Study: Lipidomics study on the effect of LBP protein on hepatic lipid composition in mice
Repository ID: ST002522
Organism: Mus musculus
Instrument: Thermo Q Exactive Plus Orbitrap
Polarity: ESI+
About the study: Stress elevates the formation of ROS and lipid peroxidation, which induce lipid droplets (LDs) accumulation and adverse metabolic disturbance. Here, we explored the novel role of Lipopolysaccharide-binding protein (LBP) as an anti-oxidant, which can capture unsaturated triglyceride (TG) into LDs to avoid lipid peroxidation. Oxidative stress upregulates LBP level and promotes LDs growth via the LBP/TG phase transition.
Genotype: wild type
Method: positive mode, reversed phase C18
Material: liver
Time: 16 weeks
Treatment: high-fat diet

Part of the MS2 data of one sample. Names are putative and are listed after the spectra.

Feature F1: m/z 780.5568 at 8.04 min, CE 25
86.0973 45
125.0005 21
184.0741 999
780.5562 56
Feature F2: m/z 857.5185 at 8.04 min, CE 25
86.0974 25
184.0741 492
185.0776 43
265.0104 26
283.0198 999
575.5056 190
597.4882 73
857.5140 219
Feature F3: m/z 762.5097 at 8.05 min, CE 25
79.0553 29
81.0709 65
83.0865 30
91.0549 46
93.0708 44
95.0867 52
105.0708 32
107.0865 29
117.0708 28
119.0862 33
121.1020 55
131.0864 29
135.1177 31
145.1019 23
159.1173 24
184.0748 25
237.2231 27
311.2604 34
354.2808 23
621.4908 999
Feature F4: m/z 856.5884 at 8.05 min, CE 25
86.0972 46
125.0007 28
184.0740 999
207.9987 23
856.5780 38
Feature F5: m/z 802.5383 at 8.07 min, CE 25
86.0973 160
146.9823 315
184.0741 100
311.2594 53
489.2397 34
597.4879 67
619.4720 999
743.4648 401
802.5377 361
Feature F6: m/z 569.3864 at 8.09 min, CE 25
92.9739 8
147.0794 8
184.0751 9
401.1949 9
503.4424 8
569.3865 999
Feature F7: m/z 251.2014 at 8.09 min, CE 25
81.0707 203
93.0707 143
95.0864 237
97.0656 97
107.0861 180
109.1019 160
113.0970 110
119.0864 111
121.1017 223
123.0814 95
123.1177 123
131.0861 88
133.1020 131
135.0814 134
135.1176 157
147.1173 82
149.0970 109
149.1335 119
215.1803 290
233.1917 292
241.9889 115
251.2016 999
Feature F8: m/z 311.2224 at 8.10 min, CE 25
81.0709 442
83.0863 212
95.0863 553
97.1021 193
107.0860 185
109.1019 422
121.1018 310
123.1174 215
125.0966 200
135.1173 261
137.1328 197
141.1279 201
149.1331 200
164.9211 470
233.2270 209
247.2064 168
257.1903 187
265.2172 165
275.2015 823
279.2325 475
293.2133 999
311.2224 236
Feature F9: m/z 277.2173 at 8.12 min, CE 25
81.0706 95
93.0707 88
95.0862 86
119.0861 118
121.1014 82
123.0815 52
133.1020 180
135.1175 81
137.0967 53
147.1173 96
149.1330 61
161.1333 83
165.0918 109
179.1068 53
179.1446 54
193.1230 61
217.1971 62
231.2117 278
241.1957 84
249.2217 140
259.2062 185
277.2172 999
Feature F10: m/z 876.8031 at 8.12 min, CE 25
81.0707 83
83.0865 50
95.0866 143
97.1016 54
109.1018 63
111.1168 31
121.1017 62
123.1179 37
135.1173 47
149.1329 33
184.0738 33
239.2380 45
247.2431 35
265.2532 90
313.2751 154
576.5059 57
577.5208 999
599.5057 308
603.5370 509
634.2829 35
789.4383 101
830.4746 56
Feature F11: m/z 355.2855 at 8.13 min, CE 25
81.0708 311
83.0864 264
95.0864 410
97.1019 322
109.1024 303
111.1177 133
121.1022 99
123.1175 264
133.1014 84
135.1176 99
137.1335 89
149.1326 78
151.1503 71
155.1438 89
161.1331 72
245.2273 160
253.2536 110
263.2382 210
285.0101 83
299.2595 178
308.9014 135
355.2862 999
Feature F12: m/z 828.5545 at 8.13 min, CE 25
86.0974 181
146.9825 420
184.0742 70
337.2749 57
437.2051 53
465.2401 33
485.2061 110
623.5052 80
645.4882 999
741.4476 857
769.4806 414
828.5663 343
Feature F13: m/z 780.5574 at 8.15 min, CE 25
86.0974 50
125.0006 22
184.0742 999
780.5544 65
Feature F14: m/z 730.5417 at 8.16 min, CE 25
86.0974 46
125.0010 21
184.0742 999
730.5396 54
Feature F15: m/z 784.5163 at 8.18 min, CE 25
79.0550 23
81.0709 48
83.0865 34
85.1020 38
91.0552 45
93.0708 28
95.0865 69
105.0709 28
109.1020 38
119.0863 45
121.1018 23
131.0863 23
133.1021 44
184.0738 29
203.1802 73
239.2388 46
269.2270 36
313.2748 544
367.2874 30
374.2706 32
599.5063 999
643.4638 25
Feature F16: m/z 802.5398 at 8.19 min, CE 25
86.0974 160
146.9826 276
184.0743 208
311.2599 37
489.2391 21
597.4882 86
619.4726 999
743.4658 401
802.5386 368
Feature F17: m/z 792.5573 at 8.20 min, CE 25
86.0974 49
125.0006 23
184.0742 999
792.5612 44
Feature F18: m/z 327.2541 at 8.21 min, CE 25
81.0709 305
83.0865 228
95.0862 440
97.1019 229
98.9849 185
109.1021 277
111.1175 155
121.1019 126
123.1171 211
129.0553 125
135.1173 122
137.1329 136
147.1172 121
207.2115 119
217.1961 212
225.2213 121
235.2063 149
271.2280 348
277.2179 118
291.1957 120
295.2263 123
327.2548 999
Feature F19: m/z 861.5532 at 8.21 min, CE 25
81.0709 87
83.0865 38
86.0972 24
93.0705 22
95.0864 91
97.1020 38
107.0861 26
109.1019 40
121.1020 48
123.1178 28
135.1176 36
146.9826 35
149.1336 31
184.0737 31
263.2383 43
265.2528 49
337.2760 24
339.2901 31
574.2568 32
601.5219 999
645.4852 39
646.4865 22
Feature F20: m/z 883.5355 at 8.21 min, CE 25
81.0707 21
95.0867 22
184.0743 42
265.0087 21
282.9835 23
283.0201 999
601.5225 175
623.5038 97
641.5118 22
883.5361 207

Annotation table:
F1 (780.5568): Ion C44H79NO8P+, likely [M+H]+ of C44H78NO8P; structure open. Likely class: Glycerophospholipids.
Peak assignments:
  780.5562 C44H79NO8P+ (precursor)
  184.0741 C5H15NO4P+
  86.0973 C5H12N+
F2 (857.5185): Unassigned.
F3 (762.5097): Level 3: PE 38:7 | C43H72NO8P | [M+H]+.
Peak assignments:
  121.1020 C9H13+
  95.0867 C7H11+
  93.0708 C7H9+
  91.0549 C7H7+
  81.0709 C6H9+
F4 (856.5884): Lipid PC 42:9 (C50H82NO8P, [M+H]+); chains and positions are not fixed.
Peak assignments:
  184.0740 C5H15NO4P+
  86.0972 C5H12N+
F5 (802.5383): Ion C44H78NNaO8P+, likely [M+Na]+ of C44H78NO8P; structure open. Likely class: Glycerophospholipids.
Peak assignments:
  802.5377 C44H78NNaO8P+ (precursor)
  619.4720 C32H69NaO7P+
  146.9823 C2H5NaO4P+
  86.0973 C5H12N+
F6 (569.3864): Unassigned.
F7 (251.2014): Composition C16H27O2+; not identified further.
Peak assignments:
  251.2016 C16H27O2+ (precursor)
  233.1917 C16H25O+ (loss of H2O)
  215.1803 C16H23+ (loss of 2 H2O)
  149.1335 C11H17+
  149.0970 C10H13O+
  147.1173 C11H15+
  135.1176 C10H15+
  135.0814 C9H11O+
  133.1020 C10H13+
  131.0861 C10H11+
  123.1177 C9H15+
  123.0814 C8H11O+
  121.1017 C9H13+
  119.0864 C9H11+
  113.0970 C7H13O+
  109.1019 C8H13+
  107.0861 C8H11+
  97.0656 C6H9O+
  95.0864 C7H11+
  93.0707 C7H9+
  81.0707 C6H9+
F8 (311.2224): Composition C18H31O4+; not identified further.
Peak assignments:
  311.2224 C18H31O4+ (precursor)
  293.2133 C18H29O3+ (loss of H2O)
  149.1331 C11H17+
  141.1279 C9H17O+
  137.1328 C10H17+
  135.1173 C10H15+
  125.0966 C8H13O+
  123.1174 C9H15+
  121.1018 C9H13+
  109.1019 C8H13+
  107.0860 C8H11+
  97.1021 C7H13+
  95.0863 C7H11+
  83.0863 C6H11+
  81.0709 C6H9+
F9 (277.2173): Composition C18H29O2+; not identified further.
Peak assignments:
  277.2172 C18H29O2+ (precursor)
  231.2117 C17H27+ (loss of CH2O2)
  217.1971 C16H25+ (loss of C2H4O2)
  193.1230 C12H17O2+ (loss of C6H12)
  179.1446 C12H19O+ (loss of C6H10O)
  165.0918 C10H13O2+
  161.1333 C12H17+
  149.1330 C11H17+
  147.1173 C11H15+
  137.0967 C9H13O+
  135.1175 C10H15+
  133.1020 C10H13+
  123.0815 C8H11O+
  121.1014 C9H13+
  119.0861 C9H11+
  95.0862 C7H11+
  93.0707 C7H9+
  81.0706 C6H9+
F10 (876.8031): triacylglycerol; TG 52:2; C55H102O6; [M+NH4]+.
Peak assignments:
  313.2751 C19H37O3+
  239.2380 C16H31O+
  135.1173 C10H15+
  121.1017 C9H13+
  109.1018 C8H13+
  97.1016 C7H13+
  95.0866 C7H11+
  83.0865 C6H11+
  81.0707 C6H9+
F11 (355.2855): Composition C21H39O4+; not identified further.
Peak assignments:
  355.2862 C21H39O4+ (precursor)
  299.2595 C18H35O3+ (loss of C3H4O)
  263.2382 C18H31O+ (loss of C3H8O3)
  253.2536 C17H33O+
  245.2273 C18H29+
  161.1331 C12H17+
  155.1438 C10H19O+
  151.1503 C11H19+
  137.1335 C10H17+
  135.1176 C10H15+
  133.1014 C10H13+
  123.1175 C9H15+
  121.1022 C9H13+
  111.1177 C8H15+
  109.1024 C8H13+
  97.1019 C7H13+
  95.0864 C7H11+
  83.0864 C6H11+
  81.0708 C6H9+
F12 (828.5545): Ion C46H80NNaO8P+, likely [M+Na]+ of C46H80NO8P; structure open. Likely class: Glycerophospholipids.
Peak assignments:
  828.5663 C46H80NNaO8P+ (precursor)
  337.2749 C19H38NaO3+
  146.9825 C2H5NaO4P+
  86.0974 C5H12N+
F13 (780.5574): PC 36:5, C44H78NO8P, [M+H]+; phosphatidylcholine by its class-specific fragments.
Peak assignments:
  780.5544 C44H79NO8P+ (precursor)
  184.0742 C5H15NO4P+
  86.0974 C5H12N+
F14 (730.5417): Composition C40H77NO8P+; not identified further. Likely class: Glycerophospholipids.
Peak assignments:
  730.5396 C40H77NO8P+ (precursor)
  184.0742 C5H15NO4P+
  86.0974 C5H12N+
F15 (784.5163): Fragments are those of a phosphatidylserine. Mass fits PS 36:4, C42H74NO10P, as [M+H]+.
Peak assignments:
  599.5063 C39H67O4+
  239.2388 C16H31O+
  203.1802 C15H23+
  133.1021 C10H13+
  119.0863 C9H11+
  95.0865 C7H11+
  91.0552 C7H7+
  81.0709 C6H9+
F16 (802.5398): Ion C44H78NNaO8P+, likely [M+Na]+ of C44H78NO8P; structure open. Likely class: Glycerophospholipids.
Peak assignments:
  802.5386 C44H78NNaO8P+ (precursor)
  743.4658 C41H69NaO8P+ (loss of C3H9N)
  146.9826 C2H5NaO4P+
  86.0974 C5H12N+
F17 (792.5573): Tentative composition C45H79NO8P+.
Peak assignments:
  792.5612 C45H79NO8P+ (precursor)
  184.0742 C5H15NO4P+
  86.0974 C5H12N+
F18 (327.2541): Composition C19H35O4+; not identified further.
Peak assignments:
  327.2548 C19H35O4+ (precursor)
  277.2179 C18H29O2+ (loss of CH6O2)
  271.2280 C16H31O3+ (loss of C3H4O)
  217.1961 C16H25+
  207.2115 C15H27+
  147.1172 C11H15+
  137.1329 C10H17+
  135.1173 C10H15+
  129.0553 C6H9O3+
  123.1171 C9H15+
  121.1019 C9H13+
  111.1175 C8H15+
  109.1021 C8H13+
  97.1019 C7H13+
  95.0862 C7H11+
  83.0865 C6H11+
  81.0709 C6H9+
F19 (861.5532): Ion C45H82O13P+, likely [M+H]+ of C45H81O13P; structure open. Likely class: Glycerophospholipids.
Peak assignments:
  601.5219 C39H69O4+
  263.2383 C18H31O+
  121.1020 C9H13+
  95.0864 C7H11+
  81.0709 C6H9+
F20 (883.5355): Ion C45H81NaO13P+, likely [M+Na]+ of C45H81O13P; structure open. Likely class: Glycerophospholipids.
Peak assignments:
  883.5361 C45H81NaO13P+ (precursor)
  283.0201 C6H13NaO9P+
